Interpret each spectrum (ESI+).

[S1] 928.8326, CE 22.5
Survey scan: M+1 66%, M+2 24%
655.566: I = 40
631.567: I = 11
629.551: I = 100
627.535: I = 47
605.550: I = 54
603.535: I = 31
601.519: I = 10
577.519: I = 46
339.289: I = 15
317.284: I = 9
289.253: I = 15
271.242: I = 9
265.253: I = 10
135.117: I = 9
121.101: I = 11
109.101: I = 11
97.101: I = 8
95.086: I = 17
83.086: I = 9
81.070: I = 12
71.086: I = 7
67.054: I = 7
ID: Level 3: TG 56:4 | C59H106O6 | [M+NH4]+. Only the total of carbons and double bonds is known. Observed at 884 s.
Peaks: m/z 655.566 C43H75O4+; m/z 631.567 C41H75O4+; m/z 629.551 C41H73O4+; m/z 627.535 C41H71O4+; m/z 605.550 C39H73O4+; m/z 603.535 C39H71O4+; m/z 601.519 C39H69O4+; m/z 577.519 C37H69O4+; m/z 339.289 C21H39O3+; m/z 317.284 C22H37O+; m/z 289.253 C20H33O+; m/z 271.242 C20H31+; m/z 265.253 C18H33O+; m/z 135.117 C10H15+; m/z 121.101 C9H13+; m/z 109.101 C8H13+; m/z 97.101 C7H13+; m/z 95.086 C7H11+; m/z 83.086 C6H11+; m/z 81.070 C6H9+; m/z 71.086 C5H11+; m/z 67.054 C5H7+

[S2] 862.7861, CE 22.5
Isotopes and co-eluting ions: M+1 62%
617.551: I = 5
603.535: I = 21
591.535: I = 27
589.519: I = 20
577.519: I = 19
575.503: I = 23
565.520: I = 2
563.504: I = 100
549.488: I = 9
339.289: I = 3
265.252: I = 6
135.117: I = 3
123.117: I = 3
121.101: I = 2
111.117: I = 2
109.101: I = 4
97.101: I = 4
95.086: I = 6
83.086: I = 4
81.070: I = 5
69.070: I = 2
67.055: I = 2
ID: triacylglycerol; TG 51:2; C54H100O6; [M+NH4]+. Only the total of carbons and double bonds is known. Observed at 862 s.
Peaks: m/z 617.551 C40H73O4+; m/z 603.535 C39H71O4+; m/z 591.535 C38H71O4+; m/z 589.519 C38H69O4+; m/z 577.519 C37H69O4+; m/z 575.503 C37H67O4+; m/z 563.504 C36H67O4+; m/z 549.488 C35H65O4+; m/z 265.252 C18H33O+; m/z 109.101 C8H13+; m/z 95.086 C7H11+; m/z 83.086 C6H11+; m/z 81.070 C6H9+

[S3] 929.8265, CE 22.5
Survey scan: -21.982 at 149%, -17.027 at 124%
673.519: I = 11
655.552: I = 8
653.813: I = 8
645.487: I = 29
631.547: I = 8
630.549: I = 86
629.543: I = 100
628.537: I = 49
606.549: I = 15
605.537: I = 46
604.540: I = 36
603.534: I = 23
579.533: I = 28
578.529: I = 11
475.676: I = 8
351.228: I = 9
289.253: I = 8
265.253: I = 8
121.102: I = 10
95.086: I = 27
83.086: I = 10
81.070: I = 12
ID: Ion formula C58H109N2O6+; adduct and structure open. Another ion of the same compound would help confirm this. Observed at 863 s.
Peaks: m/z 630.549 C40H72NO4+; m/z 629.543 C36H73N2O6+; m/z 605.537 C38H71NO4+•; m/z 579.533 C37H71O4+; m/z 351.228 C19H31N2O4+; m/z 289.253 C20H33O+; m/z 265.253 C18H33O+; m/z 121.102 C9H13+; m/z 95.086 C7H11+; m/z 83.086 C6H11+; m/z 81.070 C6H9+

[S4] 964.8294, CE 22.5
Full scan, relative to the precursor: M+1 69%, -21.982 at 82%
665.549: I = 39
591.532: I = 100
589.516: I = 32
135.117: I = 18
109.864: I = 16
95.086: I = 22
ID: C62H110NO6+; most likely C62H106O6 as [M+NH4]+. No structure assigned. Likely class: Glycerolipids. Observed at 860 s.
Peaks: m/z 665.549 C44H73O4+; m/z 591.532 C38H71O4+; m/z 589.516 C38H69O4+; m/z 135.117 C10H15+; m/z 95.086 C7H11+

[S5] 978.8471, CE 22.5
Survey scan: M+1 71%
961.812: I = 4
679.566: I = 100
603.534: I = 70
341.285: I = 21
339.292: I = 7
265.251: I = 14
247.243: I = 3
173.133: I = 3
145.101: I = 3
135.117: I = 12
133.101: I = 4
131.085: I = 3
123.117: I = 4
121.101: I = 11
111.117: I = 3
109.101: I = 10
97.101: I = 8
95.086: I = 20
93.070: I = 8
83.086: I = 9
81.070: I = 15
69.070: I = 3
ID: [M+NH4]+ of TG 60:7, C63H108O6 (rule-based lipid annotation). Observed at 865 s.
Peaks: m/z 679.566 C45H75O4+; m/z 603.534 C39H71O4+; m/z 341.285 C24H37O+; m/z 265.251 C18H33O+; m/z 135.117 C10H15+; m/z 121.101 C9H13+; m/z 109.101 C8H13+; m/z 97.101 C7H13+; m/z 95.086 C7H11+; m/z 93.070 C7H9+; m/z 83.086 C6H11+; m/z 81.070 C6H9+

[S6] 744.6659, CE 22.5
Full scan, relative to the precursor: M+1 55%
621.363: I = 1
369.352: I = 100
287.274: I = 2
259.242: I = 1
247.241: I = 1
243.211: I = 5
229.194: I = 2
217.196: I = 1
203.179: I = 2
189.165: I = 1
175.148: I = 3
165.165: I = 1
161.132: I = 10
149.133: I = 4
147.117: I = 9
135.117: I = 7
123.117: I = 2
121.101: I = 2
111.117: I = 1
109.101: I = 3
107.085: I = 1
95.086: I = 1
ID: Lipid: CE 24:5 (C51H82O2, [M+NH4]+). Observed at 872 s.
Peaks: m/z 369.352 C27H45+; m/z 243.211 C18H27+; m/z 161.132 C12H17+; m/z 147.117 C11H15+; m/z 135.117 C10H15+

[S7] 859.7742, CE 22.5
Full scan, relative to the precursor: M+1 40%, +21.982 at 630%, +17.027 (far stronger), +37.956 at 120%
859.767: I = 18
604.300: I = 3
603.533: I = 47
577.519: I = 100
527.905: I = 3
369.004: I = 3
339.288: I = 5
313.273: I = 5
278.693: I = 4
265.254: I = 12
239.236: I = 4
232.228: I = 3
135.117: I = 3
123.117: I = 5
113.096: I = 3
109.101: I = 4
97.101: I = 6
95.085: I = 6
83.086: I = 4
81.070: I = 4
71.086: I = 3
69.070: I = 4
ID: C55H103O6+; most likely C55H102O6 as [M+H]+. No structure assigned. Likely class: Glycerolipids. Observed at 874 s.
Peaks: m/z 859.767 C55H103O6+ precursor; m/z 603.533 C39H71O4+; m/z 577.519 C37H69O4+; m/z 339.288 C21H39O3+; m/z 313.273 C19H37O3+; m/z 265.254 C18H33O+; m/z 123.117 C9H15+; m/z 109.101 C8H13+; m/z 97.101 C7H13+; m/z 95.085 C7H11+

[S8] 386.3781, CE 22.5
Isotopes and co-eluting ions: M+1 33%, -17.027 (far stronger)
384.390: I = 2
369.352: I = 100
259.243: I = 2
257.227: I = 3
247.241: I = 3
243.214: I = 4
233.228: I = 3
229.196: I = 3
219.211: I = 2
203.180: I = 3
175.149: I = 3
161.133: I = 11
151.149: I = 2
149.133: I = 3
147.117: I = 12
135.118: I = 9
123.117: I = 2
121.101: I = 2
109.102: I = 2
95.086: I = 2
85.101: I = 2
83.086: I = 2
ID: Ion formula C27H48N+; adduct and structure open. Likely class: Steroids and steroid derivatives. Observed at 861 s.
Peaks: m/z 369.352 C27H45+; m/z 161.133 C12H17+; m/z 147.117 C11H15+; m/z 135.118 C10H15+

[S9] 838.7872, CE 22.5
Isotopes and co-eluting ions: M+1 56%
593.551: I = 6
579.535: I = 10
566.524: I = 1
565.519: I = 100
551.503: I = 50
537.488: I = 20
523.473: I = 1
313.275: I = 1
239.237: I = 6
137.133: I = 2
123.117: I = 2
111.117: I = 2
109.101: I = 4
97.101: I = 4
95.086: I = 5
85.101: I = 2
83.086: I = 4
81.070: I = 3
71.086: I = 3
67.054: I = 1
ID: Level 3: TG 49:0 | C52H100O6 | [M+NH4]+. Sum composition; the individual chains are not resolved. Observed at 881 s.
Peaks: m/z 593.551 C38H73O4+; m/z 579.535 C37H71O4+; m/z 565.519 C36H69O4+; m/z 551.503 C35H67O4+; m/z 537.488 C34H65O4+; m/z 239.237 C16H31O+; m/z 109.101 C8H13+; m/z 95.086 C7H11+; m/z 83.086 C6H11+

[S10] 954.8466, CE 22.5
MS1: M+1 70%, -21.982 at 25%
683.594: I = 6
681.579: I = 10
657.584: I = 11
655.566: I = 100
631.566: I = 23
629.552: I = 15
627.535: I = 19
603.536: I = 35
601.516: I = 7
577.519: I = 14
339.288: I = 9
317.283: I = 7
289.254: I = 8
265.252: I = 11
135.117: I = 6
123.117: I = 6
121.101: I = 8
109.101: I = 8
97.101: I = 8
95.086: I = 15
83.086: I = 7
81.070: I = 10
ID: triacylglycerol; TG 58:5; C61H108O6; [M+NH4]+. Sum composition; the individual chains are not resolved. Observed at 881 s.
Peaks: m/z 683.594 C45H79O4+; m/z 681.579 C45H77O4+; m/z 657.584 C43H77O4+; m/z 655.566 C43H75O4+; m/z 631.566 C41H75O4+; m/z 629.552 C41H73O4+; m/z 627.535 C41H71O4+; m/z 603.536 C39H71O4+; m/z 601.516 C39H69O4+; m/z 577.519 C37H69O4+; m/z 339.288 C21H39O3+; m/z 317.283 C22H37O+; m/z 289.254 C20H33O+; m/z 265.252 C18H33O+; m/z 135.117 C10H15+; m/z 123.117 C9H15+; m/z 121.101 C9H13+; m/z 109.101 C8H13+; m/z 97.101 C7H13+; m/z 95.086 C7H11+; m/z 83.086 C6H11+; m/z 81.070 C6H9+

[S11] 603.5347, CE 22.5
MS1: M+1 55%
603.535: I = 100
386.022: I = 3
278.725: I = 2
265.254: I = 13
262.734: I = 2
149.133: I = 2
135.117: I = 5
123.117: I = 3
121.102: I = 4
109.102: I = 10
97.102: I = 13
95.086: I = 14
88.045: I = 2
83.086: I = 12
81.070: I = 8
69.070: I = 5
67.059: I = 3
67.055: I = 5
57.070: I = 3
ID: Ion formula C39H71O4+; adduct and structure open. Observed at 872 s.
Peaks: m/z 603.535 C39H71O4+ precursor; m/z 265.254 C18H33O+; m/z 149.133 C11H17+; m/z 135.117 C10H15+; m/z 123.117 C9H15+; m/z 121.102 C9H13+; m/z 109.102 C8H13+; m/z 97.102 C7H13+; m/z 95.086 C7H11+; m/z 83.086 C6H11+; m/z 81.070 C6H9+; m/z 69.070 C5H9+; m/z 67.055 C5H7+; m/z 57.070 C4H9+

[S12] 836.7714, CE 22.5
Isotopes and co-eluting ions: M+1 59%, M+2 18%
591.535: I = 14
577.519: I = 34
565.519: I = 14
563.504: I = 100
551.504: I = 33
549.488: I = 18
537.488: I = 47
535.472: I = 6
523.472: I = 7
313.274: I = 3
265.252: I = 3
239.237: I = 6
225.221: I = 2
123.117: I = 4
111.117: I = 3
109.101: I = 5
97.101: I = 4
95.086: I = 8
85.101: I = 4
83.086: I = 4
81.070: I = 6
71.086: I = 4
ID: Lipid: TG 49:1 (C52H98O6, [M+NH4]+). Observed at 865 s.
Peaks: m/z 591.535 C38H71O4+; m/z 577.519 C37H69O4+; m/z 565.519 C36H69O4+; m/z 563.504 C36H67O4+; m/z 551.504 C35H67O4+; m/z 549.488 C35H65O4+; m/z 537.488 C34H65O4+; m/z 535.472 C34H63O4+; m/z 523.472 C33H63O4+; m/z 239.237 C16H31O+; m/z 109.101 C8H13+; m/z 95.086 C7H11+; m/z 83.086 C6H11+; m/z 81.070 C6H9+; m/z 71.086 C5H11+

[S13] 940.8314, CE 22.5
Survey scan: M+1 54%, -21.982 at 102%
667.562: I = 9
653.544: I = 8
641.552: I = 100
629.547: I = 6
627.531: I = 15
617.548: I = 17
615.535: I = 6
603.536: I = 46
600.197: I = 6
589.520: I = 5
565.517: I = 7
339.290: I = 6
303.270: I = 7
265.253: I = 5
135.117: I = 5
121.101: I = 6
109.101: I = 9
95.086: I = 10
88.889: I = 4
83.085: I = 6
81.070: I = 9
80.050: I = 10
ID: C60H110NO6+; most likely C60H106O6 as [M+NH4]+. No structure assigned. Observed at 873 s.
Peaks: m/z 667.562 C44H75O4+; m/z 641.552 C42H73O4+; m/z 629.547 C41H73O4+; m/z 617.548 C40H73O4+; m/z 615.535 C40H71O4+; m/z 603.536 C39H71O4+; m/z 589.520 C38H69O4+; m/z 565.517 C36H69O4+; m/z 339.290 C21H39O3+; m/z 303.270 C21H35O+; m/z 265.253 C18H33O+; m/z 135.117 C10H15+; m/z 121.101 C9H13+; m/z 109.101 C8H13+; m/z 95.086 C7H11+; m/z 83.085 C6H11+; m/z 81.070 C6H9+

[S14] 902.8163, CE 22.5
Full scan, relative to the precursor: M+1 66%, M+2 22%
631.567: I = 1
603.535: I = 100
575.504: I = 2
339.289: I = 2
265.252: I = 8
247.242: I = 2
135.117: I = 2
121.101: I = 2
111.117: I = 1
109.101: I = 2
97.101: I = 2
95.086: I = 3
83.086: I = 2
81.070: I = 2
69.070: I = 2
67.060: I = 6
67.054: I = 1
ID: Lipid: TG 54:3 (C57H104O6, [M+NH4]+). Observed at 874 s.
Peaks: m/z 603.535 C39H71O4+; m/z 265.252 C18H33O+

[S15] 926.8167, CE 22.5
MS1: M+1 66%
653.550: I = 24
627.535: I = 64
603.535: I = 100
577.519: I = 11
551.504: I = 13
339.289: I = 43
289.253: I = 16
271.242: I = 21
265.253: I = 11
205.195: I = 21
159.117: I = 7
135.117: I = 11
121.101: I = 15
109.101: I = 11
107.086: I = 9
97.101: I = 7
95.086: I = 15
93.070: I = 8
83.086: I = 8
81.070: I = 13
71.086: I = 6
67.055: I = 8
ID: Lipid: TG 56:5 (C59H104O6, [M+NH4]+). Sum composition; the individual chains are not resolved. Observed at 868 s.
Peaks: m/z 653.550 C43H73O4+; m/z 627.535 C41H71O4+; m/z 603.535 C39H71O4+; m/z 577.519 C37H69O4+; m/z 551.504 C35H67O4+; m/z 339.289 C21H39O3+; m/z 289.253 C20H33O+; m/z 271.242 C20H31+; m/z 265.253 C18H33O+; m/z 205.195 C15H25+; m/z 159.117 C12H15+; m/z 135.117 C10H15+; m/z 121.101 C9H13+; m/z 109.101 C8H13+; m/z 107.086 C8H11+; m/z 97.101 C7H13+; m/z 95.086 C7H11+; m/z 93.070 C7H9+; m/z 83.086 C6H11+; m/z 81.070 C6H9+; m/z 71.086 C5H11+; m/z 67.055 C5H7+

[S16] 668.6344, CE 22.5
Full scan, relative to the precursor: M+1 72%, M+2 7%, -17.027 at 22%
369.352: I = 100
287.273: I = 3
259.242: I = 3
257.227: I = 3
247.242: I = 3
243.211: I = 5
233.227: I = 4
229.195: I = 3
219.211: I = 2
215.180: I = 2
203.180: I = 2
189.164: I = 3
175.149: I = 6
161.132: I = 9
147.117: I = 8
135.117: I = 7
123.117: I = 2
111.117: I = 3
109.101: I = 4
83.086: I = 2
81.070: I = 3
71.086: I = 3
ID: Lipid: CE 18:1 (C45H78O2, [M+NH4]+). Observed at 883 s.
Peaks: m/z 369.352 C27H45+; m/z 243.211 C18H27+; m/z 175.149 C13H19+; m/z 161.132 C12H17+; m/z 147.117 C11H15+; m/z 135.117 C10H15+

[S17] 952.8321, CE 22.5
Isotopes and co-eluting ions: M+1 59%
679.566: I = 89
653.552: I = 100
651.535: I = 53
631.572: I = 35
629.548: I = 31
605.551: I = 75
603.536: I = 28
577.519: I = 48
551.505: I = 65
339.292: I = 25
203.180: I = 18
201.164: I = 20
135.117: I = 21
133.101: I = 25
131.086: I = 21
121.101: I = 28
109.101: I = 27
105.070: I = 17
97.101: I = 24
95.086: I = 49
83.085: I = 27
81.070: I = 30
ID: Ion formula C61H110NO6+; adduct and structure open. Likely class: Glycerolipids. Observed at 873 s.
Peaks: m/z 679.566 C45H75O4+; m/z 653.552 C43H73O4+; m/z 651.535 C43H71O4+; m/z 629.548 C41H73O4+; m/z 605.551 C39H73O4+; m/z 603.536 C39H71O4+; m/z 577.519 C37H69O4+; m/z 551.505 C35H67O4+; m/z 339.292 C24H37N+•; m/z 203.180 C15H23+; m/z 201.164 C15H21+; m/z 135.117 C10H15+; m/z 133.101 C10H13+; m/z 131.086 C10H11+; m/z 121.101 C9H13+; m/z 109.101 C8H13+; m/z 105.070 C8H9+; m/z 97.101 C7H13+; m/z 95.086 C7H11+; m/z 83.085 C6H11+; m/z 81.070 C6H9+

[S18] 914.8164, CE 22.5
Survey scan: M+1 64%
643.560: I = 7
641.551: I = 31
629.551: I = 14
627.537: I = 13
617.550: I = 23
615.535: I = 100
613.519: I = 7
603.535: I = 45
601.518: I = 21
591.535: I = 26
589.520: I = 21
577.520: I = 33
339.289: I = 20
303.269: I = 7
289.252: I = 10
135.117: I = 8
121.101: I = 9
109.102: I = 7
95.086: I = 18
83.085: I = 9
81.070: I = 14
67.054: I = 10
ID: Level 3: TG 55:4 | C58H104O6 | [M+NH4]+. Observed at 872 s.
Peaks: m/z 641.551 C42H73O4+; m/z 629.551 C41H73O4+; m/z 627.537 C41H71O4+; m/z 617.550 C40H73O4+; m/z 615.535 C40H71O4+; m/z 613.519 C40H69O4+; m/z 603.535 C39H71O4+; m/z 601.518 C39H69O4+; m/z 591.535 C38H71O4+; m/z 589.520 C38H69O4+; m/z 577.520 C37H69O4+; m/z 339.289 C21H39O3+; m/z 303.269 C21H35O+; m/z 289.252 C20H33O+; m/z 135.117 C10H15+; m/z 121.101 C9H13+; m/z 109.102 C8H13+; m/z 95.086 C7H11+; m/z 83.085 C6H11+; m/z 81.070 C6H9+; m/z 67.054 C5H7+

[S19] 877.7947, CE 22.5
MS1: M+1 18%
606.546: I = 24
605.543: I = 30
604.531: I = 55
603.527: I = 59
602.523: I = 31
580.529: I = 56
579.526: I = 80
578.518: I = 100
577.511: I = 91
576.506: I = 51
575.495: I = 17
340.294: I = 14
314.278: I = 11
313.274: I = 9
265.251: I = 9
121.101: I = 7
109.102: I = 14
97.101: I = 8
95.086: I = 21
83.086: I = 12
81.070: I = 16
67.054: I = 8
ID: Ion formula probably C54H105N2O6+. Another ion of the same compound would help confirm this. Observed at 862 s.
Peaks: m/z 606.546 C38H72NO4+; m/z 605.543 C34H73N2O6+; m/z 604.531 C38H70NO4+; m/z 580.529 C36H70NO4+; m/z 578.518 C36H68NO4+; m/z 313.274 C19H37O3+; m/z 265.251 C18H33O+; m/z 121.101 C9H13+; m/z 109.102 C8H13+; m/z 97.101 C7H13+; m/z 95.086 C7H11+; m/z 83.086 C6H11+; m/z 81.070 C6H9+; m/z 67.054 C5H7+

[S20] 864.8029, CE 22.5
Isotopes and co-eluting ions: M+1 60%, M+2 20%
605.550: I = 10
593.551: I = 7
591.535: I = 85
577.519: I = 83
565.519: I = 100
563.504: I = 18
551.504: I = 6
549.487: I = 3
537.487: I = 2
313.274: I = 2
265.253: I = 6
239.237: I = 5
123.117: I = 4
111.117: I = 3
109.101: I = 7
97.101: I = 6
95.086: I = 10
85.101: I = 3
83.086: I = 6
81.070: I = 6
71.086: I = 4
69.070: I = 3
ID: Level 3: TG 51:1 | C54H102O6 | [M+NH4]+. Only the total of carbons and double bonds is known. Observed at 883 s.
Peaks: m/z 605.550 C39H73O4+; m/z 593.551 C38H73O4+; m/z 591.535 C38H71O4+; m/z 577.519 C37H69O4+; m/z 565.519 C36H69O4+; m/z 563.504 C36H67O4+; m/z 551.504 C35H67O4+; m/z 265.253 C18H33O+; m/z 239.237 C16H31O+; m/z 123.117 C9H15+; m/z 109.101 C8H13+; m/z 97.101 C7H13+; m/z 95.086 C7H11+; m/z 83.086 C6H11+; m/z 81.070 C6H9+; m/z 71.086 C5H11+

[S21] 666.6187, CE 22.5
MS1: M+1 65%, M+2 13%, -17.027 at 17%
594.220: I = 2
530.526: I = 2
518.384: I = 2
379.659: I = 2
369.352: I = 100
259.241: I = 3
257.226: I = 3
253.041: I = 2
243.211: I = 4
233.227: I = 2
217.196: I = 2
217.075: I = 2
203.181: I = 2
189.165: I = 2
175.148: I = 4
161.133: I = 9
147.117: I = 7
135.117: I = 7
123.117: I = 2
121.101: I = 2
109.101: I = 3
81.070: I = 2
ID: cholesteryl ester; CE 18:2; C45H76O2; [M+NH4]+. The chain is known only by its carbons and double bonds. Observed at 860 s.
Peaks: m/z 369.352 C27H45+; m/z 161.133 C12H17+; m/z 147.117 C11H15+; m/z 135.117 C10H15+

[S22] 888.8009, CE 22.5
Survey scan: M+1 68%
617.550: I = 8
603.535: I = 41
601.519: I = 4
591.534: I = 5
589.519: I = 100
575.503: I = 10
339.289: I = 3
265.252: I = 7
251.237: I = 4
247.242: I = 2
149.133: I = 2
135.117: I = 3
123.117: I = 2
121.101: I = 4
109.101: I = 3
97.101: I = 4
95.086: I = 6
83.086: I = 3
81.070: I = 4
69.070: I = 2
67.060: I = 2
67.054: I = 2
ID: Lipid: TG 53:3 (C56H102O6, [M+NH4]+). Observed at 863 s.
Peaks: m/z 617.550 C40H73O4+; m/z 603.535 C39H71O4+; m/z 601.519 C39H69O4+; m/z 591.534 C38H71O4+; m/z 589.519 C38H69O4+; m/z 575.503 C37H67O4+; m/z 265.252 C18H33O+; m/z 95.086 C7H11+; m/z 81.070 C6H9+

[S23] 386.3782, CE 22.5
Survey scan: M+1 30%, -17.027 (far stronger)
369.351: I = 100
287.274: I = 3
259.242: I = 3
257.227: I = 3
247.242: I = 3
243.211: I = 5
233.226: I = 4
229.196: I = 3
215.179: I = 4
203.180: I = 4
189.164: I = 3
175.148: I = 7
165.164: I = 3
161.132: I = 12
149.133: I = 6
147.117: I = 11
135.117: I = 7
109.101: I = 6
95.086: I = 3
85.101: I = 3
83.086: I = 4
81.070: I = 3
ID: Ion formula C27H48N+; adduct and structure open. Observed at 884 s.
Peaks: m/z 369.351 C27H45+; m/z 243.211 C18H27+; m/z 233.226 C17H29+; m/z 215.179 C16H23+; m/z 175.148 C13H19+; m/z 161.132 C12H17+; m/z 149.133 C11H17+; m/z 147.117 C11H15+; m/z 135.117 C10H15+; m/z 109.101 C8H13+; m/z 83.086 C6H11+

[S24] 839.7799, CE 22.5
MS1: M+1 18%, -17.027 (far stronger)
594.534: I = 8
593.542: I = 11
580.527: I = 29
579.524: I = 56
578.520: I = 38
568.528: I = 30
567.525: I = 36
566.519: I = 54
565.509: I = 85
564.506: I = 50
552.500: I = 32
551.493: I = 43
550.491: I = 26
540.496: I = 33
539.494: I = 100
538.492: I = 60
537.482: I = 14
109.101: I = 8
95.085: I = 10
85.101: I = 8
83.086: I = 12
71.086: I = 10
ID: Ion formula C51H103N2O6+; adduct and structure open. Another ion of the same compound would help confirm this. Observed at 862 s.
Peaks: m/z 580.527 C36H70NO4+; m/z 568.528 C35H70NO4+; m/z 552.500 C34H66NO4+; m/z 109.101 C8H13+; m/z 95.085 C7H11+; m/z 85.101 C6H13+; m/z 83.086 C6H11+; m/z 71.086 C5H11+

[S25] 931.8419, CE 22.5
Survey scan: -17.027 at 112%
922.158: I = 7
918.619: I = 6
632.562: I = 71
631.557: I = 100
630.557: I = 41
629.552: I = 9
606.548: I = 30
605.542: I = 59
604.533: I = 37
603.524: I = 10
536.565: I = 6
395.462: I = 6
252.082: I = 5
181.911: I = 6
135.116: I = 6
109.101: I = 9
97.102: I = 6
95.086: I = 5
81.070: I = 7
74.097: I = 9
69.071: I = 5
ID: Ion formula C58H111N2O6+; adduct and structure open. Another ion of the same compound would help confirm this. Observed at 877 s.
Peaks: m/z 632.562 C40H74NO4+; m/z 631.557 C40H73NO4+•; m/z 629.552 C41H73O4+; m/z 606.548 C38H72NO4+; m/z 605.542 C34H73N2O6+; m/z 604.533 C38H70NO4+; m/z 603.524 C38H69NO4+•; m/z 395.462 C28H59+; m/z 135.116 C10H15+; m/z 109.101 C8H13+; m/z 97.102 C7H13+; m/z 95.086 C7H11+; m/z 81.070 C6H9+; m/z 74.097 C4H12N+; m/z 69.071 C5H9+

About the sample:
Organism or sample type: Homo sapiens
Acquired on: Thermo Q Exactive Orbitrap
Strain: HepG2
Time: 24 h
Material: HepG2 cells
Treatment: desaturase inhibitor
Method: Reversed phase; Acquity CSH C18 (100 x 2.1mm, 1.7um)
Project: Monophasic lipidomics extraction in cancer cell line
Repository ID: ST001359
